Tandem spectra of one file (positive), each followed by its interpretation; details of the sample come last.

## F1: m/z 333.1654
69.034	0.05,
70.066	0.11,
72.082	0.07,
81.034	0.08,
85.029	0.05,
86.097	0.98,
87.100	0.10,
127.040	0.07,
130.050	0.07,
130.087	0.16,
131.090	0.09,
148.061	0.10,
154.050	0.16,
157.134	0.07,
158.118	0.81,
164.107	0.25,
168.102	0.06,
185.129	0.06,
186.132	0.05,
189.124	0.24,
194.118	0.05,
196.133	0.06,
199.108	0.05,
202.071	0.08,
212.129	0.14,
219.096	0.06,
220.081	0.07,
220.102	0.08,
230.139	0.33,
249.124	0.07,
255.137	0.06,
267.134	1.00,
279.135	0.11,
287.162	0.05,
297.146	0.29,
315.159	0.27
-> Composition C14H25N2O7+; not identified further. tR 326 s.
Assigned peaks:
- 69.034 = C4H5O+
- 70.066 = C4H8N+
- 72.082 = C4H10N+
- 81.034 = C5H5O+
- 85.029 = C4H5O2+
- 86.097 = C5H12N+
- 127.040 = C6H7O3+
- 130.050 = C5H8NO3+
- 130.087 = C6H12NO2+
- 148.061 = C5H10NO4+ (loss of C9H15NO3)
- 154.050 = C7H8NO3+ (loss of C7H17NO4)
- 157.134 = C8H17N2O+ (loss of C6H8O6)
- 158.118 = C8H16NO2+ (loss of C6H9NO5)
- 164.107 = C10H14NO+ (loss of C4H11NO6)
- 168.102 = C9H14NO2+ (loss of C5H11NO5)
- 185.129 = C9H17N2O2+ (loss of C5H8O5)
- 189.124 = C8H17N2O3+ (loss of C6H8O4)
- 194.118 = C11H16NO2+ (loss of C3H9NO5)
- 196.133 = C11H18NO2+ (loss of C3H7NO5)
- 199.108 = C9H15N2O3+ (loss of C5H10O4)
- 202.071 = C8H12NO5+ (loss of C6H13NO2)
- 212.129 = C11H18NO3+ (loss of C3H7NO4)
- 230.139 = C11H20NO4+ (loss of C3H5NO3)
- 249.124 = C13H17N2O3+ (loss of CH8O4)
- 267.134 = C13H19N2O4+ (loss of CH6O3)
- 279.135 = C14H19N2O4+ (loss of 3 H2O)
- 287.162 = C13H23N2O5+ (loss of CH2O2)
- 297.146 = C14H21N2O5+ (loss of 2 H2O)

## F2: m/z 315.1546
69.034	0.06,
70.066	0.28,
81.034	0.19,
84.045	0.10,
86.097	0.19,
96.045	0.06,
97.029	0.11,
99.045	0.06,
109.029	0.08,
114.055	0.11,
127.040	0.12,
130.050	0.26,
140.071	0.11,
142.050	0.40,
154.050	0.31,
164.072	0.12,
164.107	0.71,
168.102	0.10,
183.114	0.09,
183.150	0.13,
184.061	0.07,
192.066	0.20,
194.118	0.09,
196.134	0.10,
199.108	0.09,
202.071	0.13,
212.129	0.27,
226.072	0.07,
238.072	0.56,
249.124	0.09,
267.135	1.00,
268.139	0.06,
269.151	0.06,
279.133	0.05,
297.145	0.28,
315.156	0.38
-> Composition C14H23N2O6+; not identified further. tR 326 s.
Assigned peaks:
- 69.034 = C4H5O+
- 70.066 = C4H8N+
- 81.034 = C5H5O+
- 84.045 = C4H6NO+
- 86.097 = C5H12N+
- 96.045 = C5H6NO+
- 97.029 = C5H5O2+
- 99.045 = C5H7O2+
- 109.029 = C6H5O2+
- 114.055 = C5H8NO2+
- 127.040 = C6H7O3+ (loss of C8H16N2O3)
- 130.050 = C5H8NO3+ (loss of C9H15NO3)
- 140.071 = C7H10NO2+ (loss of C7H13NO4)
- 142.050 = C6H8NO3+ (loss of C8H15NO3)
- 154.050 = C7H8NO3+ (loss of C7H15NO3)
- 164.072 = C9H10NO2+ (loss of C5H13NO4)
- 164.107 = C10H14NO+ (loss of C4H9NO5)
- 168.102 = C9H14NO2+ (loss of C5H9NO4)
- 183.114 = C9H15N2O2+ (loss of C5H8O4)
- 183.150 = C10H19N2O+ (loss of C4H4O5)
- 184.061 = C8H10NO4+ (loss of C6H13NO2)
- 194.118 = C11H16NO2+ (loss of C3H7NO4)
- 196.134 = C11H18NO2+ (loss of C3H5NO4)
- 199.108 = C9H15N2O3+ (loss of C5H8O3)
- 202.071 = C8H12NO5+ (loss of C6H11NO)
- 212.129 = C11H18NO3+ (loss of C3H5NO3)
- 226.072 = C10H12NO5+ (loss of C4H11NO)
- 238.072 = C11H12NO5+ (loss of C3H11NO)
- 249.124 = C13H17N2O3+ (loss of CH6O3)
- 267.135 = C13H19N2O4+ (loss of CH4O2)
- 269.151 = C13H21N2O4+ (loss of CH2O2)
- 297.145 = C14H21N2O5+ (loss of H2O)
- 315.156 = C14H23N2O6+ (precursor)

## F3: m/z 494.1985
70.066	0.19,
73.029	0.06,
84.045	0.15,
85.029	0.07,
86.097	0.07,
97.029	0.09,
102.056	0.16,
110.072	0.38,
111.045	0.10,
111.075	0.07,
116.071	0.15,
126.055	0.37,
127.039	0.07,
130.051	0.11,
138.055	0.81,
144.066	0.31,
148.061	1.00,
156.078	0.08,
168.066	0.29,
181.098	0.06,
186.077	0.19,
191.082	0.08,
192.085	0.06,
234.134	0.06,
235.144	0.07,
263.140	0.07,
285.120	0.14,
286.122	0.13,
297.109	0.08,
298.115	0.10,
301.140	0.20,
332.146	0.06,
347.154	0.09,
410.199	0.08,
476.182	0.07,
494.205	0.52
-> Unassigned. tR 327 s.

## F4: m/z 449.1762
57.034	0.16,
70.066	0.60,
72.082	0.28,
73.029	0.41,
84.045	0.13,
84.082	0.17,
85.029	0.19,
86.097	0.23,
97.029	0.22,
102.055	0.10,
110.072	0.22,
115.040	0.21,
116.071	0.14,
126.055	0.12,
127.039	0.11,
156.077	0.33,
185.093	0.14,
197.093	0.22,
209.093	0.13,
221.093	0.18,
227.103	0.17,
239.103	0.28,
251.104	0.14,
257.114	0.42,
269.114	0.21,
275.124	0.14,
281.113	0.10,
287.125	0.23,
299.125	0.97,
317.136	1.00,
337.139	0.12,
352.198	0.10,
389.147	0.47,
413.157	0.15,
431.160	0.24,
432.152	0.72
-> Precursor ion composition C18H29N2O11+; no structure assigned. tR 327 s.
Assigned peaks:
- 57.034 = C3H5O+
- 70.066 = C4H8N+
- 72.082 = C4H10N+
- 73.029 = C3H5O2+
- 84.045 = C4H6NO+
- 84.082 = C5H10N+
- 85.029 = C4H5O2+
- 86.097 = C5H12N+
- 97.029 = C5H5O2+
- 102.055 = C4H8NO2+
- 115.040 = C5H7O3+
- 116.071 = C5H10NO2+
- 126.055 = C6H8NO2+
- 127.039 = C6H7O3+
- 185.093 = C8H13N2O3+
- 197.093 = C9H13N2O3+
- 209.093 = C10H13N2O3+
- 221.093 = C11H13N2O3+
- 227.103 = C10H15N2O4+
- 239.103 = C11H15N2O4+
- 251.104 = C12H15N2O4+ (loss of C6H14O7)
- 257.114 = C11H17N2O5+ (loss of C7H12O6)
- 269.114 = C12H17N2O5+ (loss of C6H12O6)
- 275.124 = C11H19N2O6+ (loss of C7H10O5)
- 287.125 = C12H19N2O6+ (loss of C6H10O5)
- 299.125 = C13H19N2O6+ (loss of C5H10O5)
- 317.136 = C13H21N2O7+ (loss of C5H8O4)
- 389.147 = C17H25O10+ (loss of CH4N2O)
- 413.157 = C18H25N2O9+ (loss of 2 H2O)
- 432.152 = C18H26NO11+ (loss of NH3)

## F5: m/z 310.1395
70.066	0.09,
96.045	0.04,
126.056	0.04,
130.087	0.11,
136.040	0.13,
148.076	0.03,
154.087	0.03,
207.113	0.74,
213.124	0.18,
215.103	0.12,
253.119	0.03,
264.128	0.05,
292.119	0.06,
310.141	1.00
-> Composition C14H20N3O5+; not identified further. tR 327 s.
Assigned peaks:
- 70.066 = C4H8N+
- 96.045 = C5H6NO+
- 126.056 = C6H8NO2+ (loss of C8H12N2O3)
- 130.087 = C6H12NO2+ (loss of C8H8N2O3)
- 136.040 = C7H6NO2+ (loss of C7H14N2O3)
- 148.076 = C9H10NO+ (loss of C5H10N2O4)
- 154.087 = C8H12NO2+ (loss of C6H8N2O3)
- 207.113 = C11H15N2O2+ (loss of C3H5NO3)
- 213.124 = C10H17N2O3+ (loss of C4H3NO2)
- 215.103 = C9H15N2O4+ (loss of C5H5NO)
- 253.119 = C12H17N2O4+ (loss of C2H3NO)
- 310.141 = C14H20N3O5+ (precursor)

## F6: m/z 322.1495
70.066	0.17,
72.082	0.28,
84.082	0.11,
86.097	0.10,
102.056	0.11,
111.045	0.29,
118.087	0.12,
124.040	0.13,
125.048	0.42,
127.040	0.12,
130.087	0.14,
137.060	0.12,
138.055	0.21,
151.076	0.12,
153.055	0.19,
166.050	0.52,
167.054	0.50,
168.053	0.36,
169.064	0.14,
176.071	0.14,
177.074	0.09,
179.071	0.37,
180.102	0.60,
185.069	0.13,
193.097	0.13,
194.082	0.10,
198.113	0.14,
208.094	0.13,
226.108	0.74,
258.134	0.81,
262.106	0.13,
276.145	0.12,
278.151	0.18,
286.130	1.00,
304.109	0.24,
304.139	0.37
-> Ion C13H24NO8+, likely [M+H]+ of C13H23NO8; structure open. tR 327 s.
Assigned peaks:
- 70.066 = C4H8N+
- 72.082 = C4H10N+
- 84.082 = C5H10N+
- 86.097 = C5H12N+
- 102.056 = C4H8NO2+
- 111.045 = C6H7O2+
- 118.087 = C5H12NO2+
- 124.040 = C6H6NO2+ (loss of C7H18O6)
- 125.048 = C6H7NO2+•
- 127.040 = C6H7O3+ (loss of C7H17NO5)
- 130.087 = C6H12NO2+ (loss of C7H12O6)
- 137.060 = C8H9O2+ (loss of C5H15NO6)
- 138.055 = C7H8NO2+ (loss of C6H16O6)
- 151.076 = C9H11O2+ (loss of C4H13NO6)
- 153.055 = C8H9O3+ (loss of C5H15NO5)
- 166.050 = C8H8NO3+ (loss of C5H16O5)
- 176.071 = C10H10NO2+ (loss of C3H14O6)
- 179.071 = C10H11O3+ (loss of C3H13NO5)
- 180.102 = C10H14NO2+ (loss of C3H10O6)
- 185.069 = C8H11NO4+•
- 194.082 = C10H12NO3+ (loss of C3H12O5)
- 198.113 = C10H16NO3+ (loss of C3H8O5)
- 226.108 = C11H16NO4+ (loss of C2H8O4)
- 258.134 = C12H20NO5+ (loss of CH2O2 + H2O)
- 276.145 = C12H22NO6+ (loss of CH2O2)
- 286.130 = C13H20NO6+ (loss of 2 H2O)

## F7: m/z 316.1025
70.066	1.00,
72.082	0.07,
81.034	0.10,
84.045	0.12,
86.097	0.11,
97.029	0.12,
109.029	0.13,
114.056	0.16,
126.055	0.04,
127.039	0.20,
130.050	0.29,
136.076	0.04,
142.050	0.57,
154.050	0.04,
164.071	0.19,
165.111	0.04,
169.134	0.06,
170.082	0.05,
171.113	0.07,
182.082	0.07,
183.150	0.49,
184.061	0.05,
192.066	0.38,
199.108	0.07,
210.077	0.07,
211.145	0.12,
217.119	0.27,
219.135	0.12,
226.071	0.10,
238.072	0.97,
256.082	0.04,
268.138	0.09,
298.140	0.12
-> Composition C13H18NO8+; not identified further. tR 328 s.
Assigned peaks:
- 70.066 = C4H8N+
- 72.082 = C4H10N+
- 81.034 = C5H5O+
- 84.045 = C4H6NO+
- 86.097 = C5H12N+
- 97.029 = C5H5O2+
- 109.029 = C6H5O2+
- 114.056 = C5H8NO2+
- 126.055 = C6H8NO2+ (loss of C7H10O6)
- 127.039 = C6H7O3+ (loss of C7H11NO5)
- 130.050 = C5H8NO3+ (loss of C8H10O5)
- 136.076 = C8H10NO+ (loss of C5H8O7)
- 142.050 = C6H8NO3+ (loss of C7H10O5)
- 154.050 = C7H8NO3+ (loss of C6H10O5)
- 164.071 = C9H10NO2+ (loss of C4H8O6)
- 170.082 = C8H12NO3+ (loss of C5H6O5)
- 182.082 = C9H12NO3+ (loss of C4H6O5)
- 184.061 = C8H10NO4+ (loss of C5H8O4)
- 192.066 = C10H10NO3+ (loss of C3H8O5)
- 210.077 = C10H12NO4+ (loss of C3H6O4)
- 226.071 = C10H12NO5+ (loss of C3H6O3)
- 238.072 = C11H12NO5+ (loss of C2H6O3)
- 256.082 = C11H14NO6+ (loss of C2H4O2)

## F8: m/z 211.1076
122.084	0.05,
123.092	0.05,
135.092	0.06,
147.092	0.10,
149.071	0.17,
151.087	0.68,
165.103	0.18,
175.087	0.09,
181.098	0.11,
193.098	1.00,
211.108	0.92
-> Composition C10H15N2O3+; not identified further. tR 328 s.
Assigned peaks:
- 123.092 = C7H11N2+ (loss of C3H4O3)
- 135.092 = C8H11N2+ (loss of C2H4O3)
- 147.092 = C9H11N2+ (loss of CH2O2 + H2O)
- 149.071 = C8H9N2O+ (loss of C2H6O2)
- 151.087 = C8H11N2O+ (loss of C2H4O2)
- 165.103 = C9H13N2O+ (loss of CH2O2)
- 175.087 = C10H11N2O+ (loss of 2 H2O)
- 181.098 = C9H13N2O2+ (loss of CH2O)
- 193.098 = C10H13N2O2+ (loss of H2O)
- 211.108 = C10H15N2O3+ (precursor)

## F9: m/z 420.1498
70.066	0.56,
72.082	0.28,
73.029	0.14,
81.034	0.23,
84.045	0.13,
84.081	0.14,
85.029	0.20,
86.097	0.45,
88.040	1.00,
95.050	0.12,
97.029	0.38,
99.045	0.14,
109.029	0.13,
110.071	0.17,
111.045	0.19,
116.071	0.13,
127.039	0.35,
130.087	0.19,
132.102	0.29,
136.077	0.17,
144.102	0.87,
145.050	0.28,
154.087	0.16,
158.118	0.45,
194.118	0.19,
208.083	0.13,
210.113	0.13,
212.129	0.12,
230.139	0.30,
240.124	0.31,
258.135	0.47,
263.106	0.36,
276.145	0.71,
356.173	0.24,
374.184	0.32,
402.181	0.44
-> Ion formula probably C17H26NO11+. tR 328 s.
Assigned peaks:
- 70.066 = C4H8N+
- 72.082 = C4H10N+
- 73.029 = C3H5O2+
- 81.034 = C5H5O+
- 84.045 = C4H6NO+
- 84.081 = C5H10N+
- 85.029 = C4H5O2+
- 86.097 = C5H12N+
- 88.040 = C3H6NO2+
- 95.050 = C6H7O+
- 97.029 = C5H5O2+
- 99.045 = C5H7O2+
- 109.029 = C6H5O2+
- 111.045 = C6H7O2+
- 116.071 = C5H10NO2+
- 127.039 = C6H7O3+
- 130.087 = C6H12NO2+
- 132.102 = C6H14NO2+
- 136.077 = C8H10NO+
- 144.102 = C7H14NO2+
- 145.050 = C6H9O4+
- 154.087 = C8H12NO2+
- 158.118 = C8H16NO2+
- 194.118 = C11H16NO2+
- 208.083 = C7H14NO6+
- 210.113 = C11H16NO3+
- 212.129 = C11H18NO3+
- 230.139 = C11H20NO4+ (loss of C6H6O7)
- 240.124 = C12H18NO4+ (loss of C5H8O7)
- 258.135 = C12H20NO5+ (loss of C5H6O6)
- 276.145 = C12H22NO6+ (loss of C5H4O5)

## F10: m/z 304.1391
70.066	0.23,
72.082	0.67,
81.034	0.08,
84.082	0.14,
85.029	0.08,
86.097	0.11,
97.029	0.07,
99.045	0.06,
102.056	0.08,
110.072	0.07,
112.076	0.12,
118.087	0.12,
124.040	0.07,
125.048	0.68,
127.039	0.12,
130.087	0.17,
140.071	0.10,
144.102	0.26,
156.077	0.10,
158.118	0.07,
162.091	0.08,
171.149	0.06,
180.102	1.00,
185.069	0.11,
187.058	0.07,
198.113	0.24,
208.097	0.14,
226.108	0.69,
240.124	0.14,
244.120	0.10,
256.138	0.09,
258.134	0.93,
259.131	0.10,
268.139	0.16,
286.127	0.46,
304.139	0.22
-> Composition C13H22NO7+; not identified further. tR 328 s.
Assigned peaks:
- 70.066 = C4H8N+
- 72.082 = C4H10N+
- 81.034 = C5H5O+
- 84.082 = C5H10N+
- 85.029 = C4H5O2+
- 86.097 = C5H12N+
- 97.029 = C5H5O2+
- 99.045 = C5H7O2+
- 102.056 = C4H8NO2+
- 112.076 = C6H10NO+ (loss of C7H12O6)
- 118.087 = C5H12NO2+ (loss of C8H10O5)
- 124.040 = C6H6NO2+ (loss of C7H16O5)
- 125.048 = C6H7NO2+•
- 127.039 = C6H7O3+ (loss of C7H15NO4)
- 130.087 = C6H12NO2+ (loss of C7H10O5)
- 140.071 = C7H10NO2+ (loss of C6H12O5)
- 144.102 = C7H14NO2+ (loss of C6H8O5)
- 158.118 = C8H16NO2+ (loss of C5H6O5)
- 180.102 = C10H14NO2+ (loss of C3H8O5)
- 185.069 = C8H11NO4+•
- 198.113 = C10H16NO3+ (loss of C3H6O4)
- 208.097 = C11H14NO3+ (loss of C2H8O4)
- 226.108 = C11H16NO4+ (loss of C2H6O3)
- 240.124 = C12H18NO4+ (loss of CH2O2 + H2O)
- 244.120 = C11H18NO5+ (loss of C2H4O2)
- 258.134 = C12H20NO5+ (loss of CH2O2)
- 304.139 = C13H22NO7+ (precursor)

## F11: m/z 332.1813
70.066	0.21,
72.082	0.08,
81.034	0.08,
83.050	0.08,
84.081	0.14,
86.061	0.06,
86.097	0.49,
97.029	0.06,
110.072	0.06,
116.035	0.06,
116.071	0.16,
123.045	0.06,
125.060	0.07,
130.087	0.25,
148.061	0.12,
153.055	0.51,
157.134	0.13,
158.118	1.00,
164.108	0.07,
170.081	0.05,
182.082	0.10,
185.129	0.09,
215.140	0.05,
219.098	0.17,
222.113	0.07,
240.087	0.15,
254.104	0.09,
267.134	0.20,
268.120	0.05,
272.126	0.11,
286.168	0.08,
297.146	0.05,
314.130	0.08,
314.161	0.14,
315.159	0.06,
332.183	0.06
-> Ion C14H26N3O6+, likely [M+H]+ of C14H25N3O6; structure open. tR 329 s.
Assigned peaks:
- 70.066 = C4H8N+
- 72.082 = C4H10N+
- 81.034 = C5H5O+
- 83.050 = C5H7O+
- 84.081 = C5H10N+
- 86.061 = C4H8NO+
- 86.097 = C5H12N+
- 97.029 = C5H5O2+
- 110.072 = C5H8N3+
- 116.035 = C4H6NO3+
- 116.071 = C5H10NO2+
- 123.045 = C7H7O2+
- 125.060 = C7H9O2+
- 130.087 = C6H12NO2+
- 148.061 = C5H10NO4+ (loss of C9H16N2O2)
- 153.055 = C8H9O3+ (loss of C6H17N3O3)
- 157.134 = C8H17N2O+ (loss of C6H9NO5)
- 158.118 = C8H16NO2+ (loss of C6H10N2O4)
- 164.108 = C10H14NO+ (loss of C4H12N2O5)
- 170.081 = C8H12NO3+ (loss of C6H14N2O3)
- 182.082 = C9H12NO3+ (loss of C5H14N2O3)
- 185.129 = C9H17N2O2+ (loss of C5H9NO4)
- 215.140 = C10H19N2O3+ (loss of C4H7NO3)
- 219.098 = C8H15N2O5+ (loss of C6H11NO)
- 222.113 = C12H16NO3+ (loss of C2H10N2O3)
- 240.087 = C11H14NO5+ (loss of C3H12N2O)
- 254.104 = C12H16NO5+ (loss of C2H10N2O)
- 267.134 = C13H19N2O4+ (loss of CH7NO2)
- 272.126 = C11H18N3O5+ (loss of C3H8O)
- 297.146 = C14H21N2O5+ (loss of H2O + NH3)
- 332.183 = C14H26N3O6+ (precursor)

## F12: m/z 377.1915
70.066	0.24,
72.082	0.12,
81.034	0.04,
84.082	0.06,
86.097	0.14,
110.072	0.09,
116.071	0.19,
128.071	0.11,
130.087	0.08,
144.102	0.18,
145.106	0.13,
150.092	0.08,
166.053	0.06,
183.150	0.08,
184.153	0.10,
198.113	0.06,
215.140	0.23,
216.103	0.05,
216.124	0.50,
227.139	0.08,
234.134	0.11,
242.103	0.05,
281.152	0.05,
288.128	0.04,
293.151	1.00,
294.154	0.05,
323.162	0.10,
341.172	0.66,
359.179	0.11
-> Ion C16H29N2O8+, likely [M+H]+ of C16H28N2O8; structure open. tR 329 s.
Assigned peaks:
- 70.066 = C4H8N+
- 72.082 = C4H10N+
- 81.034 = C5H5O+
- 84.082 = C5H10N+
- 86.097 = C5H12N+
- 116.071 = C5H10NO2+
- 128.071 = C6H10NO2+
- 130.087 = C6H12NO2+
- 144.102 = C7H14NO2+
- 150.092 = C9H12NO+
- 183.150 = C10H19N2O+ (loss of C6H10O7)
- 198.113 = C10H16NO3+ (loss of C6H13NO5)
- 215.140 = C10H19N2O3+ (loss of C6H10O5)
- 216.103 = C13H14NO2+ (loss of C3H15NO6)
- 216.124 = C10H18NO4+ (loss of C6H11NO4)
- 227.139 = C11H19N2O3+ (loss of C5H10O5)
- 234.134 = C10H20NO5+ (loss of C6H9NO3)
- 242.103 = C11H16NO5+ (loss of C5H13NO3)
- 293.151 = C15H21N2O4+ (loss of CH8O4)
- 323.162 = C16H23N2O5+ (loss of 3 H2O)
- 341.172 = C16H25N2O6+ (loss of 2 H2O)
Possible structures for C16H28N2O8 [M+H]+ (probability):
- CC(C)C(NCC(=O)C(O)C(O)C(O)CO)C(=O)N1CCCC1C(=O)O (in silico): 9%
- CC(C)C(NCC1(O)OC(CO)C(O)C1O)C(=O)N1CCCC1C(=O)O (in silico): 5%
- other: 86%

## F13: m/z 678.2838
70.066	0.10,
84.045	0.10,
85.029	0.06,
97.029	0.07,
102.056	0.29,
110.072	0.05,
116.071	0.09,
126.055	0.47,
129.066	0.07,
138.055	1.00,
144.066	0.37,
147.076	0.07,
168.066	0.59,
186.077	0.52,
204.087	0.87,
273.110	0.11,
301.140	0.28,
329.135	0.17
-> Composition C27H44N5O15+; not identified further. tR 329 s.
Assigned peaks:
- 70.066 = C4H8N+
- 84.045 = C4H6NO+
- 85.029 = C4H5O2+
- 97.029 = C5H5O2+
- 102.056 = C4H8NO2+
- 110.072 = C5H8N3+
- 116.071 = C5H10NO2+
- 126.055 = C6H8NO2+
- 129.066 = C5H9N2O2+
- 138.055 = C7H8NO2+
- 144.066 = C6H10NO3+
- 147.076 = C5H11N2O3+
- 168.066 = C8H10NO3+
- 186.077 = C8H12NO4+
- 204.087 = C8H14NO5+
- 273.110 = C11H17N2O6+
- 301.140 = C13H21N2O6+

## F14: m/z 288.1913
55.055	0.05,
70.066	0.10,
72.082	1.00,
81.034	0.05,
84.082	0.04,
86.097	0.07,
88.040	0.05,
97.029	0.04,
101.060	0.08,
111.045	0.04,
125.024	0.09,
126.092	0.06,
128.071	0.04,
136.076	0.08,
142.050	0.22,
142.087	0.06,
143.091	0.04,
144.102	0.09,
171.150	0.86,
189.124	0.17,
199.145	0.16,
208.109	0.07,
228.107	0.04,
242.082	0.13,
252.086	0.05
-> Ion C13H26N3O4+, likely [M+H]+ of C13H25N3O4; structure open. tR 330 s.
Assigned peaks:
- 55.055 = C4H7+
- 70.066 = C4H8N+
- 72.082 = C4H10N+
- 81.034 = C5H5O+
- 84.082 = C5H10N+
- 86.097 = C5H12N+
- 88.040 = C3H6NO2+
- 97.029 = C5H5O2+ (loss of C8H21N3O2)
- 101.060 = C5H9O2+ (loss of C8H17N3O2)
- 111.045 = C6H7O2+ (loss of C7H19N3O2)
- 125.024 = C6H5O3+ (loss of C7H21N3O)
- 126.092 = C7H12NO+ (loss of C6H14N2O3)
- 128.071 = C6H10NO2+ (loss of C7H16N2O2)
- 136.076 = C8H10NO+ (loss of C5H16N2O3)
- 142.050 = C6H8NO3+ (loss of C7H18N2O)
- 142.087 = C7H12NO2+ (loss of C6H14N2O2)
- 144.102 = C7H14NO2+ (loss of C6H12N2O2)
- 171.150 = C9H19N2O+ (loss of C4H7NO3)
- 189.124 = C8H17N2O3+ (loss of C5H9NO)
- 199.145 = C10H19N2O2+ (loss of C3H7NO2)
- 208.109 = C10H14N3O2+ (loss of C3H12O2)

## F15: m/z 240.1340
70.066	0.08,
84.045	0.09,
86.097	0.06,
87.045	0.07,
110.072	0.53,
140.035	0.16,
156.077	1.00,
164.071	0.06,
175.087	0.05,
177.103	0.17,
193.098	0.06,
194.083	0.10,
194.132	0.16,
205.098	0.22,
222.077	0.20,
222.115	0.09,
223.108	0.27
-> Ion C11H18N3O3+, likely [M+H]+ of C11H17N3O3; structure open. Class: Carboxylic acids and derivatives. tR 330 s.
Assigned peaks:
- 70.066 = C4H8N+ (loss of C7H10N2O3)
- 84.045 = C4H6NO+ (loss of C7H12N2O2)
- 86.097 = C5H12N+ (loss of C6H6N2O3)
- 87.045 = C4H7O2+ (loss of C7H11N3O)
- 110.072 = C5H8N3+ (loss of C6H10O3)
- 140.035 = C6H6NO3+ (loss of C5H12N2)
- 156.077 = C6H10N3O2+ (loss of C5H8O)
- 164.071 = C9H10NO2+ (loss of C2H8N2O)
- 175.087 = C10H11N2O+ (loss of CH7NO2)
- 177.103 = C10H13N2O+ (loss of CH5NO2)
- 193.098 = C10H13N2O2+ (loss of CH5NO)
- 205.098 = C11H13N2O2+ (loss of H2O + NH3)
- 223.108 = C11H15N2O3+ (loss of NH3)

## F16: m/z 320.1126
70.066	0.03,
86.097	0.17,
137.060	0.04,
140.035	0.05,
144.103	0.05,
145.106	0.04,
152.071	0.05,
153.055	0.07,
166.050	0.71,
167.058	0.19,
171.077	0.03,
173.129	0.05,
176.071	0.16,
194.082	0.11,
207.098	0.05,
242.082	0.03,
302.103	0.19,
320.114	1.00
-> Composition C16H18NO6+; not identified further. tR 331 s.
Assigned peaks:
- 70.066 = C4H8N+
- 86.097 = C5H12N+
- 137.060 = C8H9O2+ (loss of C8H9NO4)
- 140.035 = C6H6NO3+ (loss of C10H12O3)
- 152.071 = C8H10NO2+ (loss of C8H8O4)
- 153.055 = C8H9O3+ (loss of C8H9NO3)
- 166.050 = C8H8NO3+ (loss of C8H10O3)
- 167.058 = C8H9NO3+•
- 176.071 = C10H10NO2+ (loss of C6H8O4)
- 194.082 = C10H12NO3+ (loss of C6H6O3)
- 242.082 = C14H12NO3+ (loss of C2H6O3)
- 302.103 = C16H16NO5+ (loss of H2O)
- 320.114 = C16H18NO6+ (precursor)

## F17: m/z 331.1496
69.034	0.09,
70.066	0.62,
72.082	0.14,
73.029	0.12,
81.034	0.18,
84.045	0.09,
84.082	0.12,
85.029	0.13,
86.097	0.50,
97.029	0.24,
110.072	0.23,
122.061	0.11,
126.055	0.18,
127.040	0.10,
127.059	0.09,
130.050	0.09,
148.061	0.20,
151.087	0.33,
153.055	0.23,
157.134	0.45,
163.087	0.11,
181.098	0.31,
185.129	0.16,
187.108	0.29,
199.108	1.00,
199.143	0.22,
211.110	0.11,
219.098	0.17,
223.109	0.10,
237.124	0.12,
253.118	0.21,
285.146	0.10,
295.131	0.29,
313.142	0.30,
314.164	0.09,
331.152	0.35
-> Ion C14H23N2O7+, likely [M+H]+ of C14H22N2O7; structure open. tR 331 s.
Assigned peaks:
- 69.034 = C4H5O+
- 70.066 = C4H8N+
- 72.082 = C4H10N+
- 73.029 = C3H5O2+
- 81.034 = C5H5O+
- 84.045 = C4H6NO+
- 84.082 = C5H10N+
- 85.029 = C4H5O2+
- 86.097 = C5H12N+
- 97.029 = C5H5O2+
- 122.061 = C7H8NO+
- 126.055 = C6H8NO2+
- 127.040 = C6H7O3+
- 130.050 = C5H8NO3+
- 148.061 = C5H10NO4+ (loss of C9H13NO3)
- 151.087 = C8H11N2O+ (loss of C6H12O6)
- 153.055 = C8H9O3+ (loss of C6H14N2O4)
- 157.134 = C8H17N2O+ (loss of C6H6O6)
- 163.087 = C9H11N2O+ (loss of C5H12O6)
- 181.098 = C9H13N2O2+ (loss of C5H10O5)
- 185.129 = C9H17N2O2+ (loss of C5H6O5)
- 187.108 = C8H15N2O3+ (loss of C6H8O4)
- 199.108 = C9H15N2O3+ (loss of C5H8O4)
- 211.110 = C10H15N2O3+ (loss of C4H8O4)
- 219.098 = C8H15N2O5+ (loss of C6H8O2)
- 223.109 = C11H15N2O3+ (loss of C3H8O4)
- 237.124 = C12H17N2O3+ (loss of C2H6O4)
- 285.146 = C13H21N2O5+ (loss of CH2O2)
- 295.131 = C14H19N2O5+ (loss of 2 H2O)
- 331.152 = C14H23N2O7+ (precursor)

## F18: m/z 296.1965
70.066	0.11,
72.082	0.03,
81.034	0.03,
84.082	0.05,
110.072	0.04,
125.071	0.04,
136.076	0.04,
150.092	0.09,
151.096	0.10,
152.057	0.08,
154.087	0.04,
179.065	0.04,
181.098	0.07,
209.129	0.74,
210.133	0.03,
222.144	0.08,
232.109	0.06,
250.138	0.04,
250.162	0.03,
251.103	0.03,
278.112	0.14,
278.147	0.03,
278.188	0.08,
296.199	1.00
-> C15H26N3O3+ fits the precursor and fragments; [M+H]+ of C15H25N3O3. Structure not assigned. tR 331 s.
Assigned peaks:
- 70.066 = C4H8N+
- 72.082 = C4H10N+
- 81.034 = C5H5O+
- 84.082 = C5H10N+
- 110.072 = C5H8N3+ (loss of C10H18O3)
- 125.071 = C6H9N2O+ (loss of C9H17NO2)
- 136.076 = C8H10NO+ (loss of C7H16N2O2)
- 150.092 = C9H12NO+ (loss of C6H14N2O2)
- 154.087 = C8H12NO2+ (loss of C7H14N2O)
- 181.098 = C9H13N2O2+ (loss of C6H13NO)
- 209.129 = C11H17N2O2+ (loss of C4H9NO)
- 278.188 = C15H24N3O2+ (loss of H2O)
- 296.199 = C15H26N3O3+ (precursor)

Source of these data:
Source given for the study: cereal vinegar sediment (food)
Mass spectrometer: Q Exactive HF-X
Method: positive mode, HSS T3, Q Exactive HF-X
Extract: 80% methanol
Material: cereal vinegar sediment
Data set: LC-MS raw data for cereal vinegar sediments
Keywords: cereal vinegar sediment, LC-MS
MassIVE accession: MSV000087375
